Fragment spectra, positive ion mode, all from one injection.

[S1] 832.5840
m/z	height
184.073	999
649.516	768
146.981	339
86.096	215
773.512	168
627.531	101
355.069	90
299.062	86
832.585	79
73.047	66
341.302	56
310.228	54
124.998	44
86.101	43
Ion formula C46H84NNaO8P+; adduct and structure open. Likely class: Glycerophospholipids. RT = 2216 s.
Assigned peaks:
832.585: C46H84NNaO8P+ (precursor)
146.981: C2H5NaO4P+
86.096: C5H12N+

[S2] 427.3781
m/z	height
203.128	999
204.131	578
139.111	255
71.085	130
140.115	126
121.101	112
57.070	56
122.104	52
C26H51O4+; most likely C26H50O4 as [M+H]+. No structure assigned. Likely class: Fatty Acyls. RT = 2215 s.
Structure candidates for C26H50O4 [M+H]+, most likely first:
0.30 bis (2ethylhexyl) sebacate, CCCCC(CC)COC(=O)CCCCCCCCC(=O)OCC(CC)CCCC
0.18 Dioctyl sebacate, CCCCCCCCOC(=O)CCCCCCCCC(=O)OCCCCCCCC
0.05 bis(6-methylheptyl) decanedioate, CC(C)CCCCCOC(=O)CCCCCCCCC(=O)OCCCCCC(C)C
0.04 bis(2-ethylhexyl) 2-ethyloctanedioate, CCCCC(CC)COC(=O)CCCCCC(CC)C(=O)OCC(CC)CCCC
0.43 none of these
Assigned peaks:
203.128: C10H19O4+
139.111: C9H15O+
121.101: C9H13+
71.085: C5H11+
57.070: C4H9+

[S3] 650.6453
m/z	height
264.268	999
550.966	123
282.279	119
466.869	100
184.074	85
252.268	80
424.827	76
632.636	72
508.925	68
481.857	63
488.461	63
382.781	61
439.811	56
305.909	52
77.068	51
Fragments are those of a ceramide. Mass fits Cer 18:1;O2/24:0, C42H83NO3, as [M+H]+. RT = 2211 s.
Assigned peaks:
282.279: C18H36NO+
264.268: C18H34N+
252.268: C17H34N+

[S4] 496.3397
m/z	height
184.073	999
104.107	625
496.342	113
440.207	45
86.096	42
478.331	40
lysophosphatidylcholine; LPC 16:0; C24H50NO7P; [M+H]+. RT = 2217 s.
Assigned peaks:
496.342: C24H51NO7P+ (precursor)
184.073: C5H15NO4P+
104.107: C5H14NO+
86.096: C5H12N+

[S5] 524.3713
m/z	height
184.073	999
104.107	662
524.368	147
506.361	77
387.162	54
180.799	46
[M+H]+ of LPC 18:0, C26H54NO7P (rule-based lipid annotation). RT = 2212 s.
Assigned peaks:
524.368: C26H55NO7P+ (precursor)
506.361: C26H53NO6P+
184.073: C5H15NO4P+
104.107: C5H14NO+

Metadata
Source: Homo sapiens
MS platform: Orbitrap Eclipse
Study design: Lipidomics of NIST SRM 1950 reference plasma was used to test a capillary LC/nanoelectrospray method on an Orbitrap Tribrid instrument. MS/MS acquisition in the Orbitrap analyzer was compared with acquisition in the quadrupole linear ion trap (QLT), each in triplicate.
This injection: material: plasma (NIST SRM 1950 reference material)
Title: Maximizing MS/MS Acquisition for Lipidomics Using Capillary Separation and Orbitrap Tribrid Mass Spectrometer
